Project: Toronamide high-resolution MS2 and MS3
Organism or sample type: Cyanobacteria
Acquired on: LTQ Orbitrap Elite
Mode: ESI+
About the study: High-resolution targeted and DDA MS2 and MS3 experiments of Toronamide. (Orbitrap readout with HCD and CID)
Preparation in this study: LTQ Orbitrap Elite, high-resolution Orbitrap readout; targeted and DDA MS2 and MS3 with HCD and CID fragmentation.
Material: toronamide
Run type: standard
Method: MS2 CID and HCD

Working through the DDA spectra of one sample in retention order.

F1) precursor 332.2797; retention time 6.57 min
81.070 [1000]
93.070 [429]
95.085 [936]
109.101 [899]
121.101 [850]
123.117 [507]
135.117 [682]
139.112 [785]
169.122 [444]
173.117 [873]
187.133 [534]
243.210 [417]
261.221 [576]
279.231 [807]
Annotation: The ion is C18H38NO4+.
Assigned peaks: 279.231 = C18H31O2+; 261.221 = C18H29O+; 243.210 = C18H27+; 187.133 = C10H19O3+; 173.117 = C9H17O3+; 169.122 = C10H17O2+; 139.112 = C9H15O+; 135.117 = C10H15+; 123.117 = C9H15+; 121.101 = C9H13+; 109.101 = C8H13+; 95.085 = C7H11+; 93.070 = C7H9+; 81.070 = C6H9+

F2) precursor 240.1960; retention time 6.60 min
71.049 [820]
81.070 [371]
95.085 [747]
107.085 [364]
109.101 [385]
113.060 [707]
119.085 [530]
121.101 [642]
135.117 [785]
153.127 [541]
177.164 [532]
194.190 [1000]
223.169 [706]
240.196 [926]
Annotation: The ion is C14H26NO2+.
Chance of each structure: 14-amino-14-oxotetradecanoic acid, NC(=O)CCCCCCCCCCCCC(=O)O as [M+H-H2O]+ (in silico) 0.11; azacyclopentadecane-2,15-dione, O=C1CCCCCCCCCCCCC(=O)N1 as [M+H]+ 0.09; 13-cyanotridecanoic acid, N#CCCCCCCCCCCCCC(=O)O as [M+H]+ 0.05; none of these 0.75
Assigned peaks: 240.196 = C14H26NO2+ (precursor); 223.169 = C14H23O2+; 194.190 = C13H24N+; 177.164 = C13H21+; 153.127 = C10H17O+; 135.117 = C10H15+; 121.101 = C9H13+; 119.085 = C9H11+; 113.060 = C6H9O2+; 109.101 = C8H13+; 107.085 = C8H11+; 95.085 = C7H11+; 81.070 = C6H9+; 71.049 = C4H7O+

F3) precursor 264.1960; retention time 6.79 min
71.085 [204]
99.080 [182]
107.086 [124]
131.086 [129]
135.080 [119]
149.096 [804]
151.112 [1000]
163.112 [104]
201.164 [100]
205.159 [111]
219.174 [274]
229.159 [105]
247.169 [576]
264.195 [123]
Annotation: The ion is C16H26NO2+.
Assigned peaks: 264.195 = C16H26NO2+ (precursor); 247.169 = C16H23O2+; 229.159 = C16H21O+; 219.174 = C15H23O+; 205.159 = C14H21O+; 201.164 = C15H21+; 163.112 = C11H15O+; 151.112 = C10H15O+; 149.096 = C10H13O+; 135.080 = C9H11O+; 131.086 = C10H11+; 107.086 = C8H11+; 99.080 = C6H11O+; 71.085 = C5H11+

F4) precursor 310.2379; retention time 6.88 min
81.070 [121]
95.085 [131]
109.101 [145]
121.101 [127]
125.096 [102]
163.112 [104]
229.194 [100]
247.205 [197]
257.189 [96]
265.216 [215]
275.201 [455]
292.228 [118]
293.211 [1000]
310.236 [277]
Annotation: The ion is C18H32NO3+.
Assigned peaks: 310.236 = C18H32NO3+ (precursor); 293.211 = C18H29O3+; 292.228 = C18H30NO2+; 275.201 = C18H27O2+; 265.216 = C17H29O2+; 257.189 = C18H25O+; 247.205 = C17H27O+; 229.194 = C17H25+; 163.112 = C11H15O+; 125.096 = C8H13O+; 121.101 = C9H13+; 109.101 = C8H13+; 95.085 = C7H11+; 81.070 = C6H9+

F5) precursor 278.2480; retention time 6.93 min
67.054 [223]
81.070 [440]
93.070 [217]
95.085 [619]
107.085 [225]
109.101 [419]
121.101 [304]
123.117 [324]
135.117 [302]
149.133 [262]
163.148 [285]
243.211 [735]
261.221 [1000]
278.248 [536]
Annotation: The ion is C18H32NO+.
Assigned peaks: 278.248 = C18H32NO+ (precursor); 261.221 = C18H29O+; 243.211 = C18H27+; 163.148 = C12H19+; 149.133 = C11H17+; 135.117 = C10H15+; 123.117 = C9H15+; 121.101 = C9H13+; 109.101 = C8H13+; 107.085 = C8H11+; 95.085 = C7H11+; 93.070 = C7H9+; 81.070 = C6H9+; 67.054 = C5H7+

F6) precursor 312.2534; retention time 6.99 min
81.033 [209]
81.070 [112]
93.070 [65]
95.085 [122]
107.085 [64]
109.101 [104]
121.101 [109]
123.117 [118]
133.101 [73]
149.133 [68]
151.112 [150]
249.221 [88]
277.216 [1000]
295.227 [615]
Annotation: Level 3: related to the [M+NH4]+ ion of 5-(1,2,4a,5-tetramethyl-7-oxo-3,4,8,8a-tetrahydro-2H-naphthalen-1-yl)-3-methylpentanoic acid, CC1=CC(=O)CC2C1(C)CCC(C)C2(C)CCC(C)CC(=O)O, with -C2H2 (-26.0157 Da). That gives C18H30O3 ([M+NH4]+). The formula is firmer than the structure.
Assigned peaks: 295.227 = C18H31O3+; 277.216 = C18H29O2+; 249.221 = C17H29O+; 151.112 = C10H15O+; 149.133 = C11H17+; 133.101 = C10H13+; 123.117 = C9H15+; 121.101 = C9H13+; 109.101 = C8H13+; 107.085 = C8H11+; 95.085 = C7H11+; 93.070 = C7H9+; 81.070 = C6H9+

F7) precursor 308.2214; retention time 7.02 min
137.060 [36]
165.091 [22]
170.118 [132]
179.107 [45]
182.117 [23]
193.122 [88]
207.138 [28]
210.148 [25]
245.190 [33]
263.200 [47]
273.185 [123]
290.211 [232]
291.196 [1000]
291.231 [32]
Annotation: The ion is C18H30NO3+.
Assigned peaks: 291.196 = C18H27O3+; 290.211 = C18H28NO2+; 273.185 = C18H25O2+; 263.200 = C17H27O2+; 193.122 = C12H17O2+; 179.107 = C11H15O2+; 170.118 = C9H16NO2+

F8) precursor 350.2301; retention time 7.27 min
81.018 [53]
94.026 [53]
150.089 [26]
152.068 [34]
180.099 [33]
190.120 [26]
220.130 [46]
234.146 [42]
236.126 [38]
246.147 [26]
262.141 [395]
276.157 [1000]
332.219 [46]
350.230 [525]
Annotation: C18H33NNaO4+; most likely C18H33NO4 as [M+Na]+. No structure assigned.
Assigned peaks: 350.230 = C18H33NNaO4+ (precursor); 332.219 = C18H31NNaO3+; 276.157 = C14H23NNaO3+; 262.141 = C13H21NNaO3+; 234.146 = C12H21NNaO2+; 220.130 = C11H19NNaO2+; 94.026 = C3H5NNaO+; 81.018 = CH5O4+

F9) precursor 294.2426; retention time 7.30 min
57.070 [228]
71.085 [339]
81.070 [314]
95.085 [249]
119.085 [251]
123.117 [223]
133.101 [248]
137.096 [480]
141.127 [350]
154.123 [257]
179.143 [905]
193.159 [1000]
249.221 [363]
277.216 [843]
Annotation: Tentative composition C18H32NO2+.
Assigned peaks: 277.216 = C18H29O2+; 249.221 = C17H29O+; 193.159 = C13H21O+; 179.143 = C12H19O+; 154.123 = C9H16NO+; 141.127 = C9H17O+; 137.096 = C9H13O+; 133.101 = C10H13+; 123.117 = C9H15+; 119.085 = C9H11+; 95.085 = C7H11+; 81.070 = C6H9+; 71.085 = C5H11+; 57.070 = C4H9+

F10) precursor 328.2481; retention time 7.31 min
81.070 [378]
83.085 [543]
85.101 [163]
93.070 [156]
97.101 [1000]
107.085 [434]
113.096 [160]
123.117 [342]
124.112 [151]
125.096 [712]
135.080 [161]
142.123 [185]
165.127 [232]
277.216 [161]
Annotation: The ion is C18H34NO4+.
Assigned peaks: 165.127 = C11H17O+; 142.123 = C8H16NO+; 135.080 = C9H11O+; 125.096 = C8H13O+; 124.112 = C8H14N+; 123.117 = C9H15+; 113.096 = C7H13O+; 107.085 = C8H11+; 97.101 = C7H13+; 93.070 = C7H9+; 85.101 = C6H13+; 83.085 = C6H11+; 81.070 = C6H9+

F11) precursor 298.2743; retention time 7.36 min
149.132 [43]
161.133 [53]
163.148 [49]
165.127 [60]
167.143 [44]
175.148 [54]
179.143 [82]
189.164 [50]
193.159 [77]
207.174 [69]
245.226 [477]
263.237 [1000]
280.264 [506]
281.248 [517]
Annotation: The ion is C18H36NO2+.
Chance of each structure for C18H35NO2 [M+H]+: CCCCCCCCCC(=O)CCCCCCCC(N)=O (in silico) 0.13; 10-oxooctadecanamide, CCCCCCCCC(=O)CCCCCCCCC(N)=O 0.03; none of these 0.84
Assigned peaks: 281.248 = C18H33O2+; 280.264 = C18H34NO+; 263.237 = C18H31O+; 245.226 = C18H29+; 167.143 = C11H19O+; 163.148 = C12H19+; 161.133 = C12H17+; 149.132 = C11H17+

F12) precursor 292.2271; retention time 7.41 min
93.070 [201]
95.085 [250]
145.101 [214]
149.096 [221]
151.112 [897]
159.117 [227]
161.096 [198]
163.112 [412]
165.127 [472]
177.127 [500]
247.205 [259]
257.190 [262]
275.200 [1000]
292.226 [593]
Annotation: Tentative composition C18H30NO2+.
Assigned peaks: 292.226 = C18H30NO2+ (precursor); 275.200 = C18H27O2+; 257.190 = C18H25O+; 247.205 = C17H27O+; 177.127 = C12H17O+; 165.127 = C11H17O+; 163.112 = C11H15O+; 161.096 = C11H13O+; 159.117 = C12H15+; 151.112 = C10H15O+; 149.096 = C10H13O+; 145.101 = C11H13+; 95.085 = C7H11+; 93.070 = C7H9+

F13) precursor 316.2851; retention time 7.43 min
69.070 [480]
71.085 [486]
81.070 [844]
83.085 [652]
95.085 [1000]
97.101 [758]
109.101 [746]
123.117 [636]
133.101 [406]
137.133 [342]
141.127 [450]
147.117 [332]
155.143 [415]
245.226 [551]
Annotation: The ion is C18H38NO3+.
Chance of each structure for C18H34O3 [M+NH4]+: FA 18:1+1O, CCCCCCCCC1OC1CCCCCCCC(=O)O 0.50; none of these 0.50
Assigned peaks: 245.226 = C18H29+; 155.143 = C10H19O+; 147.117 = C11H15+; 141.127 = C9H17O+; 137.133 = C10H17+; 133.101 = C10H13+; 123.117 = C9H15+; 109.101 = C8H13+; 97.101 = C7H13+; 95.085 = C7H11+; 83.085 = C6H11+; 81.070 = C6H9+; 71.085 = C5H11+; 69.070 = C5H9+

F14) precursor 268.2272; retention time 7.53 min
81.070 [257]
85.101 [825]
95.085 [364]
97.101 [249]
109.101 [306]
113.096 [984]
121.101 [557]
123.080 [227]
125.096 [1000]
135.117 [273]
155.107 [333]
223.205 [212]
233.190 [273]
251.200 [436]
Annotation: The ion is C16H30NO2+.
Assigned peaks: 251.200 = C16H27O2+; 233.190 = C16H25O+; 223.205 = C15H27O+; 155.107 = C9H15O2+; 135.117 = C10H15+; 125.096 = C8H13O+; 123.080 = C8H11O+; 121.101 = C9H13+; 113.096 = C7H13O+; 109.101 = C8H13+; 97.101 = C7H13+; 95.085 = C7H11+; 85.101 = C6H13+; 81.070 = C6H9+

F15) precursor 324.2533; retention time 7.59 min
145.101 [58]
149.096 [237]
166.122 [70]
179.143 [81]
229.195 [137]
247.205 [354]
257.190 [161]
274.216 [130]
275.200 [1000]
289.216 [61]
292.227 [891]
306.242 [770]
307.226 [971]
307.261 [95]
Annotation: The ion is C19H34NO3+.
Assigned peaks: 307.226 = C19H31O3+; 306.242 = C19H32NO2+; 292.227 = C18H30NO2+; 289.216 = C19H29O2+; 275.200 = C18H27O2+; 274.216 = C18H28NO+; 257.190 = C18H25O+; 247.205 = C17H27O+; 229.195 = C17H25+; 179.143 = C12H19O+; 166.122 = C10H16NO+; 149.096 = C10H13O+; 145.101 = C11H13+

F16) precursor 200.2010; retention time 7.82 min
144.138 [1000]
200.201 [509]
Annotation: C12H26NO+; most likely C12H25NO as [M+H]+. No structure assigned.
Chance of each structure for C12H25NO [M+H]+: N-isobutyloctanamide, CCCCCCCC(=O)NCC(C)C 0.28; N-butyloctanamide, CCCCCCCC(=O)NCCCC 0.10; none of these 0.62
Assigned peaks: 200.201 = C12H26NO+ (precursor); 144.138 = C8H18NO+

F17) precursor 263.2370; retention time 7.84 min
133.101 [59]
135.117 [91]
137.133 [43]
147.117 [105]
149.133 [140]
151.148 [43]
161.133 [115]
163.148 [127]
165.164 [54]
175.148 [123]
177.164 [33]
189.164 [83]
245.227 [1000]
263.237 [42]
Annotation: The ion is C18H31O+.
Assigned peaks: 263.237 = C18H31O+ (precursor); 245.227 = C18H29+; 189.164 = C14H21+; 175.148 = C13H19+; 165.164 = C12H21+; 163.148 = C12H19+; 161.133 = C12H17+; 151.148 = C11H19+; 149.133 = C11H17+; 147.117 = C11H15+; 137.133 = C10H17+; 135.117 = C10H15+; 133.101 = C10H13+

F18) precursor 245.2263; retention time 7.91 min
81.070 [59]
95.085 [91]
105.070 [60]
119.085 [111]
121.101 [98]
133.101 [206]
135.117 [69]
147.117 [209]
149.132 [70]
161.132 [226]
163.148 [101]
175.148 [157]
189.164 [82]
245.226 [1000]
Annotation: The ion is C18H29+. May be an in-source fragment.
Assigned peaks: 245.226 = C18H29+ (precursor); 189.164 = C14H21+; 175.148 = C13H19+; 163.148 = C12H19+; 161.132 = C12H17+; 149.132 = C11H17+; 147.117 = C11H15+; 135.117 = C10H15+; 133.101 = C10H13+; 121.101 = C9H13+; 119.085 = C9H11+; 105.070 = C8H9+; 95.085 = C7H11+; 81.070 = C6H9+

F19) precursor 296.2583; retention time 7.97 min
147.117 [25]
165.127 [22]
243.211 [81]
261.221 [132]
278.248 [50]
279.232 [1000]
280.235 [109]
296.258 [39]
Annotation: The ion is C18H34NO2+.
Assigned peaks: 296.258 = C18H34NO2+ (precursor); 279.232 = C18H31O2+; 278.248 = C18H32NO+; 261.221 = C18H29O+; 243.211 = C18H27+

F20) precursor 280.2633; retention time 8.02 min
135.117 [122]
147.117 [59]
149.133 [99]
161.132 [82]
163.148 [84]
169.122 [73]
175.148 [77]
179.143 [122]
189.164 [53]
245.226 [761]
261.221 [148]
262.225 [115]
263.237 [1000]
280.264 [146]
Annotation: The ion is C18H34NO+.
Assigned peaks: 280.264 = C18H34NO+ (precursor); 263.237 = C18H31O+; 245.226 = C18H29+; 179.143 = C12H19O+; 163.148 = C12H19+; 149.133 = C11H17+; 147.117 = C11H15+; 135.117 = C10H15+

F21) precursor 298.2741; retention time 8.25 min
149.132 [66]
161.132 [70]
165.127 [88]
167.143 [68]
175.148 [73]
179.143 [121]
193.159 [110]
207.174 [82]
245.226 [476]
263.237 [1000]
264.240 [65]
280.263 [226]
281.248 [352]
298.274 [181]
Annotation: The ion is C18H36NO2+. Class: Fatty Acyls.
Chance of each structure for C18H35NO2 [M+H]+: CCCCCCCCCC(=O)CCCCCCCC(N)=O (in silico) 0.13; 10-oxooctadecanamide, CCCCCCCCC(=O)CCCCCCCCC(N)=O 0.03; none of these 0.84
Assigned peaks: 298.274 = C18H36NO2+ (precursor); 281.248 = C18H33O2+; 280.263 = C18H34NO+; 263.237 = C18H31O+; 245.226 = C18H29+; 167.143 = C11H19O+; 161.132 = C12H17+; 149.132 = C11H17+

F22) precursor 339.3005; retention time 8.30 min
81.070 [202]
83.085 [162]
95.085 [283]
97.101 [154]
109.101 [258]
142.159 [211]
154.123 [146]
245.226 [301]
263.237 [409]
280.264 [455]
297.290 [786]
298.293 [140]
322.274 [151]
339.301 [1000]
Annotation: The ion is C20H39N2O2+.
Assigned peaks: 339.301 = C20H39N2O2+ (precursor); 322.274 = C20H36NO2+; 297.290 = C18H37N2O+; 280.264 = C18H34NO+; 263.237 = C18H31O+; 245.226 = C18H29+; 154.123 = C9H16NO+; 142.159 = C9H20N+; 109.101 = C8H13+; 97.101 = C7H13+; 95.085 = C7H11+; 83.085 = C6H11+; 81.070 = C6H9+

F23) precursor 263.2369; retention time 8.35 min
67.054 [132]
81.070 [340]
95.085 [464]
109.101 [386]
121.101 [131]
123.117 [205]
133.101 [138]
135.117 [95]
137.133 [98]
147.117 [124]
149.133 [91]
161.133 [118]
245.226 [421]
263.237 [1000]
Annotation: The ion is C18H31O+. Class: Fatty Acyls. Co-elutes with F22, which gives this ion as a fragment: possibly formed in the source.
Assigned peaks: 263.237 = C18H31O+ (precursor); 245.226 = C18H29+; 161.133 = C12H17+; 149.133 = C11H17+; 147.117 = C11H15+; 137.133 = C10H17+; 135.117 = C10H15+; 133.101 = C10H13+; 123.117 = C9H15+; 121.101 = C9H13+; 109.101 = C8H13+; 95.085 = C7H11+; 81.070 = C6H9+; 67.054 = C5H7+

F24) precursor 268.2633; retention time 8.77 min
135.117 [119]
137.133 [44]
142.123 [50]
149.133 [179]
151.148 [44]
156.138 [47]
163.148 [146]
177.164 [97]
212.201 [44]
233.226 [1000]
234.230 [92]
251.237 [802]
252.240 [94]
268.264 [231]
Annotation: The ion is C17H34NO+.
Assigned peaks: 268.264 = C17H34NO+ (precursor); 251.237 = C17H31O+; 233.226 = C17H29+; 212.201 = C13H26NO+; 156.138 = C9H18NO+; 151.148 = C11H19+; 142.123 = C8H16NO+; 137.133 = C10H17+; 135.117 = C10H15+

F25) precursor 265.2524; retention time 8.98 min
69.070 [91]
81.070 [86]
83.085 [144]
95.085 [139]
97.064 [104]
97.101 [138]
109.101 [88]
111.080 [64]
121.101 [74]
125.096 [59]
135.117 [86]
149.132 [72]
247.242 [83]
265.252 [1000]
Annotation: The ion is C18H33O+. Class: Fatty Acyls.
Assigned peaks: 265.252 = C18H33O+ (precursor); 247.242 = C18H31+; 149.132 = C11H17+; 135.117 = C10H15+; 125.096 = C8H13O+; 121.101 = C9H13+; 111.080 = C7H11O+; 109.101 = C8H13+; 97.101 = C7H13+; 97.064 = C6H9O+; 95.085 = C7H11+; 83.085 = C6H11+; 81.070 = C6H9+; 69.070 = C5H9+

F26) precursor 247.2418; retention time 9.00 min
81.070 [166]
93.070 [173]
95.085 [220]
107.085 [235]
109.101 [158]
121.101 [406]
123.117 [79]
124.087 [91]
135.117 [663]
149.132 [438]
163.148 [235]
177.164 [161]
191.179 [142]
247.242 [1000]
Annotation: The ion is C18H31+.
Assigned peaks: 247.242 = C18H31+ (precursor); 191.179 = C14H23+; 177.164 = C13H21+; 163.148 = C12H19+; 149.132 = C11H17+; 135.117 = C10H15+; 123.117 = C9H15+; 121.101 = C9H13+; 109.101 = C8H13+; 107.085 = C8H11+; 95.085 = C7H11+; 93.070 = C7H9+; 81.070 = C6H9+
